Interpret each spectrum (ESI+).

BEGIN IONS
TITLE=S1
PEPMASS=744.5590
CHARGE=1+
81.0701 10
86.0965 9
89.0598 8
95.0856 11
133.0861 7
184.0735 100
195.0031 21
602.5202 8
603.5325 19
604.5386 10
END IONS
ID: Composition C41H79NO8P+; not identified further. Class: Glycerophospholipids. RT 5.4 min.
Peak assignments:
- m/z 81.0701 C6H9+
- m/z 86.0965 C5H12N+
- m/z 95.0856 C7H11+
- m/z 184.0735 C5H15NO4P+
- m/z 603.5325 C39H71O4+ (loss of C2H8NO4P)

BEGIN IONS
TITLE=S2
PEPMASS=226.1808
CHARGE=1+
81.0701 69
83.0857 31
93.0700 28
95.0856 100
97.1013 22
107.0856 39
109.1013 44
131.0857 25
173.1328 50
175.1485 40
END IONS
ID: Composition C13H24NO2+; not identified further. RT 5.8 min.
Peak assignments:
- m/z 81.0701 C6H9+ (loss of C7H15NO2)
- m/z 83.0857 C6H11+ (loss of C7H13NO2)
- m/z 93.0700 C7H9+ (loss of C6H15NO2)
- m/z 95.0856 C7H11+ (loss of C6H13NO2)
- m/z 97.1013 C7H13+ (loss of C6H11NO2)
- m/z 107.0856 C8H11+ (loss of C5H13NO2)
- m/z 109.1013 C8H13+ (loss of C5H11NO2)
- m/z 131.0857 C10H11+ (loss of C3H13NO2)
- m/z 173.1328 C13H17+ (loss of 2 H2O + NH3)

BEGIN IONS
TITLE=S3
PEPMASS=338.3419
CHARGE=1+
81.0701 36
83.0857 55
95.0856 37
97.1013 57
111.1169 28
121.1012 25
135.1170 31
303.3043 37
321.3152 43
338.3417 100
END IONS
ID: C22H44NO+; most likely C22H43NO as [M+H]+. No structure assigned. RT 6.2 min.
Peak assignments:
- m/z 81.0701 C6H9+
- m/z 83.0857 C6H11+
- m/z 95.0856 C7H11+
- m/z 97.1013 C7H13+
- m/z 111.1169 C8H15+
- m/z 121.1012 C9H13+
- m/z 135.1170 C10H15+
- m/z 303.3043 C22H39+ (loss of H2O + NH3)
- m/z 321.3152 C22H41O+ (loss of NH3)
- m/z 338.3417 precursor

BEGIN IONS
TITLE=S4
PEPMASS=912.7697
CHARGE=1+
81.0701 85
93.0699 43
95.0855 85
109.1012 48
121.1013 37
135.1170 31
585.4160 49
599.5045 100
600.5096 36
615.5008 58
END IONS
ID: Composition C57H102NO7+; not identified further. RT 6.7 min.
Peak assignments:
- m/z 81.0701 C6H9+
- m/z 93.0699 C7H9+
- m/z 95.0855 C7H11+
- m/z 109.1012 C8H13+
- m/z 121.1013 C9H13+
- m/z 135.1170 C10H15+
- m/z 585.4160 C36H57O6+
- m/z 599.5045 C39H67O4+
- m/z 615.5008 C39H67O5+

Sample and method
Species: Zea mays
Instrument: Q-Exactive
Preparation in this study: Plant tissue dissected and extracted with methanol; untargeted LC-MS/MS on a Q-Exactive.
Extract: methanol
Treatment: untreated control
Material: corn plant tissue
Title: Corn-Bacillus Interaction V
